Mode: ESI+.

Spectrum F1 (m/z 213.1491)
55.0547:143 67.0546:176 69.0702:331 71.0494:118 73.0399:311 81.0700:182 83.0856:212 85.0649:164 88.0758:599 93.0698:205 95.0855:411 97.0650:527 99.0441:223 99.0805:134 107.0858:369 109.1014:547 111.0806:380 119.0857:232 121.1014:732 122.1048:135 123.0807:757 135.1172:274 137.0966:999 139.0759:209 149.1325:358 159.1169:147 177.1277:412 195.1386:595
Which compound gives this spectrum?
Ion C12H21O3+, likely [M+H]+ of C12H20O3; structure open. (p = 0.94). Observed at 3.4 min.
Peaks: 55.0547 C4H7+ (loss of C8H14O3); 67.0546 C5H7+ (loss of C7H14O3); 69.0702 C5H9+ (loss of C7H12O3); 71.0494 C4H7O+ (loss of C8H14O2); 81.0700 C6H9+ (loss of C6H12O3); 83.0856 C6H11+ (loss of C6H10O3); 85.0649 C5H9O+ (loss of C7H12O2); 93.0698 C7H9+ (loss of C5H12O3); 95.0855 C7H11+ (loss of C5H10O3); 97.0650 C6H9O+ (loss of C6H12O2); 99.0441 C5H7O2+ (loss of C7H14O); 99.0805 C6H11O+ (loss of C6H10O2); 107.0858 C8H11+ (loss of C4H10O3); 109.1014 C8H13+ (loss of C4H8O3); 111.0806 C7H11O+ (loss of C5H10O2); 119.0857 C9H11+ (loss of C3H10O3); 121.1014 C9H13+ (loss of C3H8O3); 123.0807 C8H11O+ (loss of C4H10O2); 135.1172 C10H15+ (loss of C2H6O3); 137.0966 C9H13O+ (loss of C3H8O2); 139.0759 C8H11O2+ (loss of C4H10O); 149.1325 C11H17+ (loss of CH2O2 + H2O); 159.1169 C12H15+ (loss of 3 H2O); 177.1277 C12H17O+ (loss of 2 H2O); 195.1386 C12H19O2+ (loss of H2O)

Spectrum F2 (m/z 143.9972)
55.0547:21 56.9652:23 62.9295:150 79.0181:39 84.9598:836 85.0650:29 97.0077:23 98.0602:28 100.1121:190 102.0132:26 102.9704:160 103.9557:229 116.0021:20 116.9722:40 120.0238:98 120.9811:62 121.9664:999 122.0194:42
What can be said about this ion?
Unassigned. Observed at 3.4 min.

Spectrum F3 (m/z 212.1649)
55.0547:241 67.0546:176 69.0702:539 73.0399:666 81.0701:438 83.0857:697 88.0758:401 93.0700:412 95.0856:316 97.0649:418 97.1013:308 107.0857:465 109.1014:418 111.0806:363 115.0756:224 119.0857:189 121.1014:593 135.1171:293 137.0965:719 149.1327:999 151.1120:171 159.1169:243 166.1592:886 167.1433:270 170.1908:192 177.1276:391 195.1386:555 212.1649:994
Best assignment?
The ion is C12H22NO2+. (p = 1.00). Observed at 3.5 min.
Peaks: 55.0547 C4H7+ (loss of C8H15NO2); 67.0546 C5H7+ (loss of C7H15NO2); 69.0702 C5H9+ (loss of C7H13NO2); 81.0701 C6H9+ (loss of C6H13NO2); 83.0857 C6H11+ (loss of C6H11NO2); 88.0758 C4H10NO+ (loss of C8H12O); 93.0700 C7H9+ (loss of C5H13NO2); 95.0856 C7H11+ (loss of C5H11NO2); 97.0649 C6H9O+ (loss of C6H13NO); 97.1013 C7H13+ (loss of C5H9NO2); 107.0857 C8H11+ (loss of C4H11NO2); 109.1014 C8H13+ (loss of C4H9NO2); 111.0806 C7H11O+ (loss of C5H11NO); 115.0756 C6H11O2+ (loss of C6H11N); 119.0857 C9H11+ (loss of C3H11NO2); 121.1014 C9H13+ (loss of C3H9NO2); 135.1171 C10H15+ (loss of C2H7NO2); 137.0965 C9H13O+ (loss of C3H9NO); 149.1327 C11H17+ (loss of CH5NO2); 151.1120 C10H15O+ (loss of C2H7NO); 159.1169 C12H15+ (loss of 2 H2O + NH3); 166.1592 C11H20N+ (loss of CH2O2); 167.1433 C11H19O+ (loss of CH3NO); 177.1276 C12H17O+ (loss of H2O + NH3); 195.1386 C12H19O2+ (loss of NH3); 212.1649 precursor

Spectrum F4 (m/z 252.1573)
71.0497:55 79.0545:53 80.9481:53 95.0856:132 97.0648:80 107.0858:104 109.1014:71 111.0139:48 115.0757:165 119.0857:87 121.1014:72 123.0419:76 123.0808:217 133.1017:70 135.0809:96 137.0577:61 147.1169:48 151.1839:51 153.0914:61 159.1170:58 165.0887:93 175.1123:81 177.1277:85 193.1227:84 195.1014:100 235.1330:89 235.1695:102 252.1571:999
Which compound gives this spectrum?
The ion is C12H23NNaO3+. This ion alone may not settle the call. (p = 0.97). Observed at 3.5 min.
Peaks: 71.0497 C4H7O+ (loss of C8H16NNaO2); 79.0545 C6H7+ (loss of C6H16NNaO3); 95.0856 C7H11+ (loss of C5H12NNaO3); 97.0648 C6H9O+ (loss of C6H14NNaO2); 107.0858 C8H11+ (loss of C4H12NNaO3); 109.1014 C8H13+ (loss of C4H10NNaO3); 115.0757 C6H11O2+ (loss of C6H12NNaO); 119.0857 C9H11+ (loss of C3H12NNaO3); 121.1014 C9H13+ (loss of C3H10NNaO3); 123.0419 C5H8NaO2+ (loss of C7H15NO); 123.0808 C8H11O+ (loss of C4H12NNaO2); 133.1017 C10H13+ (loss of C2H10NNaO3); 135.0809 C9H11O+ (loss of C3H12NNaO2); 137.0577 C6H10NaO2+ (loss of C6H13NO); 147.1169 C11H15+ (loss of CH8NNaO3); 153.0914 C9H13O2+ (loss of C3H10NNaO); 159.1170 C12H15+ (loss of H8NNaO3); 165.0887 C8H14NaO2+ (loss of C4H9NO); 175.1123 C12H15O+ (loss of H8NNaO2); 177.1277 C12H17O+ (loss of H6NNaO2); 193.1227 C12H17O2+ (loss of H6NNaO); 252.1571 precursor

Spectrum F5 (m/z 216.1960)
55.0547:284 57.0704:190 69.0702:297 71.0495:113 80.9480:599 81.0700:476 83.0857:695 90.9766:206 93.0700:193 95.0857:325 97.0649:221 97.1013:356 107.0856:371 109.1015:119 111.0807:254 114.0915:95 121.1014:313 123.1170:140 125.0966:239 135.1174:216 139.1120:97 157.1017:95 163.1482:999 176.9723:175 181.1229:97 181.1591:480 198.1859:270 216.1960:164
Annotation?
The ion is C12H26NO2+. (p = 1.00). Observed at 3.6 min.
Candidates for C12H25NO2 [M+H]+, with the chance of each: 12-hydroxydodecanamide, NC(=O)CCCCCCCCCCCO: 0.15; 3-hydroxydodecanamide, CCCCCCCCCC(O)CC(N)=O: 0.07; not listed: 0.78
Peaks: 55.0547 C4H7+ (loss of C8H19NO2); 57.0704 C4H9+ (loss of C8H17NO2); 69.0702 C5H9+ (loss of C7H17NO2); 71.0495 C4H7O+ (loss of C8H19NO); 81.0700 C6H9+ (loss of C6H17NO2); 83.0857 C6H11+ (loss of C6H15NO2); 93.0700 C7H9+ (loss of C5H17NO2); 95.0857 C7H11+ (loss of C5H15NO2); 97.0649 C6H9O+ (loss of C6H17NO); 97.1013 C7H13+ (loss of C5H13NO2); 107.0856 C8H11+ (loss of C4H15NO2); 109.1015 C8H13+ (loss of C4H13NO2); 111.0807 C7H11O+ (loss of C5H15NO); 114.0915 C6H12NO+ (loss of C6H14O); 121.1014 C9H13+ (loss of C3H13NO2); 123.1170 C9H15+ (loss of C3H11NO2); 135.1174 C10H15+ (loss of C2H11NO2); 139.1120 C9H15O+ (loss of C3H11NO); 163.1482 C12H19+ (loss of 2 H2O + NH3); 181.1591 C12H21O+ (loss of H2O + NH3); 198.1859 C12H24NO+ (loss of H2O); 216.1960 precursor

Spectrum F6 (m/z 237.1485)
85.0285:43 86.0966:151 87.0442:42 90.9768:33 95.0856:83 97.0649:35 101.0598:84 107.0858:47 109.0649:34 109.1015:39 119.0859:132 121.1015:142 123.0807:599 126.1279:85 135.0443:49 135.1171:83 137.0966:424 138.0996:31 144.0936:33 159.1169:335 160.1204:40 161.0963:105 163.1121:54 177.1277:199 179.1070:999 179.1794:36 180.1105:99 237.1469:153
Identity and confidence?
Formula only (level 4): ion C14H21O3+; adduct uncertain. Observed at 3.6 min.
Peaks: 85.0285 C4H5O2+ (loss of C10H16O); 87.0442 C4H7O2+ (loss of C10H14O); 95.0856 C7H11+ (loss of C7H10O3); 101.0598 C5H9O2+ (loss of C9H12O); 107.0858 C8H11+ (loss of C6H10O3); 119.0859 C9H11+ (loss of C5H10O3); 121.1015 C9H13+ (loss of C5H8O3); 123.0807 C8H11O+ (loss of C6H10O2); 135.0443 C8H7O2+ (loss of C6H14O); 135.1171 C10H15+ (loss of C4H6O3); 137.0966 C9H13O+ (loss of C5H8O2); 159.1169 C12H15+ (loss of C2H6O3); 161.0963 C11H13O+ (loss of C3H8O2); 163.1121 C11H15O+ (loss of C3H6O2); 177.1277 C12H17O+ (loss of C2H4O2); 179.1070 C11H15O2+ (loss of C3H6O); 237.1469 precursor

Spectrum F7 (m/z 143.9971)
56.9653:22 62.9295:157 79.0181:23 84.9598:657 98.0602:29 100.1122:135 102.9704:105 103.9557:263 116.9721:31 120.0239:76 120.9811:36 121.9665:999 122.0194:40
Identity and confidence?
No confident match or formula. Observed at 3.6 min.

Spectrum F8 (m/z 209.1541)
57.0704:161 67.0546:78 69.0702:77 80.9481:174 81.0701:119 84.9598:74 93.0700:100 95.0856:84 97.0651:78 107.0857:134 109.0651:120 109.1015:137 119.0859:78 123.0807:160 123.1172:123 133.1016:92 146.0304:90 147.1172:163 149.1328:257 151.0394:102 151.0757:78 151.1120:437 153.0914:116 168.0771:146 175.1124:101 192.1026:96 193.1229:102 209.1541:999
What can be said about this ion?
Ion C13H21O2+, likely [M+H]+ of C13H20O2; structure open. (p = 1.00). Observed at 3.7 min.
Candidates for C13H20O2 [M+H]+, with the chance of each: CC(=O)C=CC12OC1(C)CCCC2(C)C: 0.40; not listed: 0.60
Peaks: 57.0704 C4H9+ (loss of C9H12O2); 67.0546 C5H7+ (loss of C8H14O2); 69.0702 C5H9+ (loss of C8H12O2); 81.0701 C6H9+ (loss of C7H12O2); 93.0700 C7H9+ (loss of C6H12O2); 95.0856 C7H11+ (loss of C6H10O2); 97.0651 C6H9O+ (loss of C7H12O); 107.0857 C8H11+ (loss of C5H10O2); 109.0651 C7H9O+ (loss of C6H12O); 109.1015 C8H13+ (loss of C5H8O2); 119.0859 C9H11+ (loss of C4H10O2); 123.0807 C8H11O+ (loss of C5H10O); 123.1172 C9H15+ (loss of C4H6O2); 133.1016 C10H13+ (loss of C3H8O2); 147.1172 C11H15+ (loss of C2H6O2); 149.1328 C11H17+ (loss of C2H4O2); 151.0757 C9H11O2+ (loss of C4H10); 151.1120 C10H15O+ (loss of C3H6O); 153.0914 C9H13O2+ (loss of C4H8); 175.1124 C12H15O+ (loss of CH6O); 193.1229 C12H17O2+ (loss of CH4); 209.1541 precursor

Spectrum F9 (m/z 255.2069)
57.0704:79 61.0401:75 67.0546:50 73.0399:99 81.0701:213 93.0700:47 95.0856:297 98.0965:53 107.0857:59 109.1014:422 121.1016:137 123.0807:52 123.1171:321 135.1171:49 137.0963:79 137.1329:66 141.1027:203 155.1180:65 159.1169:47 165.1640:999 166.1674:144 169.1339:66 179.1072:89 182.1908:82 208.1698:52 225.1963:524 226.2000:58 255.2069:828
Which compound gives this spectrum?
Tentative composition C14H27N2O2+. (p = 0.81). Observed at 3.7 min.
Peaks: 57.0704 C4H9+ (loss of C10H18N2O2); 67.0546 C5H7+ (loss of C9H20N2O2); 73.0399 C2H5N2O+ (loss of C12H22O); 81.0701 C6H9+ (loss of C8H18N2O2); 93.0700 C7H9+ (loss of C7H18N2O2); 95.0856 C7H11+ (loss of C7H16N2O2); 98.0965 C6H12N+ (loss of C8H15NO2); 107.0857 C8H11+ (loss of C6H16N2O2); 109.1014 C8H13+ (loss of C6H14N2O2); 121.1016 C9H13+ (loss of C5H14N2O2); 123.0807 C8H11O+ (loss of C6H16N2O); 123.1171 C9H15+ (loss of C5H12N2O2); 135.1171 C10H15+ (loss of C4H12N2O2); 137.0963 C9H13O+ (loss of C5H14N2O); 137.1329 C10H17+ (loss of C4H10N2O2); 141.1027 C7H13N2O+ (loss of C7H14O); 155.1180 C8H15N2O+ (loss of C6H12O); 159.1169 C12H15+ (loss of C2H12N2O2); 165.1640 C12H21+ (loss of C2H6N2O2); 169.1339 C9H17N2O+ (loss of C5H10O); 182.1908 C12H24N+ (loss of C2H3NO2); 208.1698 C13H22NO+ (loss of CH5NO); 225.1963 C13H25N2O+ (loss of CH2O); 255.2069 precursor

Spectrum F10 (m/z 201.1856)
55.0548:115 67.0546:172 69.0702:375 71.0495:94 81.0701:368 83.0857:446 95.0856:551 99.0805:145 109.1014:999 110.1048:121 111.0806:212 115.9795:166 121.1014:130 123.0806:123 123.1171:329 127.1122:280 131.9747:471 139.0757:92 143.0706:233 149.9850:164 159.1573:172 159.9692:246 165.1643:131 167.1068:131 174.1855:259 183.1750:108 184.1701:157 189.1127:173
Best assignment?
The ion is C12H25O2+. (p = 0.97). Observed at 4.1 min.
Peaks: 55.0548 C4H7+ (loss of C8H18O2); 67.0546 C5H7+ (loss of C7H18O2); 69.0702 C5H9+ (loss of C7H16O2); 71.0495 C4H7O+ (loss of C8H18O); 81.0701 C6H9+ (loss of C6H16O2); 83.0857 C6H11+ (loss of C6H14O2); 95.0856 C7H11+ (loss of C5H14O2); 99.0805 C6H11O+ (loss of C6H14O); 109.1014 C8H13+ (loss of C4H12O2); 121.1014 C9H13+ (loss of C3H12O2); 123.1171 C9H15+ (loss of C3H10O2); 127.1122 C8H15O+ (loss of C4H10O); 165.1643 C12H21+ (loss of 2 H2O); 183.1750 C12H23O+ (loss of H2O)

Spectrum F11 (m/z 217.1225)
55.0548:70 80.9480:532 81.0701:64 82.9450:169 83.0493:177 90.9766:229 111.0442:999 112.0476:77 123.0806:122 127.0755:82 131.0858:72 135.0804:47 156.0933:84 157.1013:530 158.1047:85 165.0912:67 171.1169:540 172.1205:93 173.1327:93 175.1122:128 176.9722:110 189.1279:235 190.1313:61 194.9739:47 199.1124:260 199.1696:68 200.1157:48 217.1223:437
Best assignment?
The ion is C14H17O2+. (p = 0.99). Observed at 4.4 min.
Peaks: 55.0548 C4H7+ (loss of C10H10O2); 81.0701 C6H9+ (loss of C8H8O2); 83.0493 C5H7O+ (loss of C9H10O); 111.0442 C6H7O2+ (loss of C8H10); 123.0806 C8H11O+ (loss of C6H6O); 127.0755 C7H11O2+ (loss of C7H6); 131.0858 C10H11+ (loss of C4H6O2); 135.0804 C9H11O+ (loss of C5H6O); 157.1013 C12H13+ (loss of C2H4O2); 165.0912 C10H13O2+ (loss of C4H4); 171.1169 C13H15+ (loss of CH2O2); 173.1327 C13H17+ (loss of CO2); 175.1122 C12H15O+ (loss of C2H2O); 189.1279 C13H17O+ (loss of CO); 199.1124 C14H15O+ (loss of H2O); 217.1223 precursor

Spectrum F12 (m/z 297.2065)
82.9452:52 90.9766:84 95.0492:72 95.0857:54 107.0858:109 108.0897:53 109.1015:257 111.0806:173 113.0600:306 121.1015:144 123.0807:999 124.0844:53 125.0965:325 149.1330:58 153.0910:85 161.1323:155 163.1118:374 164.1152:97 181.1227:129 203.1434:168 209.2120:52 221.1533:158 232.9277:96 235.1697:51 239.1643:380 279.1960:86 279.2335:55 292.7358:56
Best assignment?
Tentative composition C17H29O4+. (p = 0.79). Observed at 4.5 min.
Peaks: 95.0492 C6H7O+; 95.0857 C7H11+; 107.0858 C8H11+ (loss of C9H18O4); 109.1015 C8H13+ (loss of C9H16O4); 111.0806 C7H11O+ (loss of C10H18O3); 113.0600 C6H9O2+ (loss of C11H20O2); 121.1015 C9H13+ (loss of C8H16O4); 123.0807 C8H11O+ (loss of C9H18O3); 125.0965 C8H13O+ (loss of C9H16O3); 149.1330 C11H17+ (loss of C6H12O4); 153.0910 C9H13O2+ (loss of C8H16O2); 161.1323 C12H17+ (loss of C5H12O4); 163.1118 C11H15O+ (loss of C6H14O3); 181.1227 C11H17O2+ (loss of C6H12O2); 203.1434 C14H19O+ (loss of C3H10O3); 221.1533 C14H21O2+ (loss of C3H8O2); 235.1697 C15H23O2+ (loss of C2H6O2); 239.1643 C14H23O3+ (loss of C3H6O); 279.1960 C17H27O3+ (loss of H2O)

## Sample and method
Sample: blank injection
MassIVE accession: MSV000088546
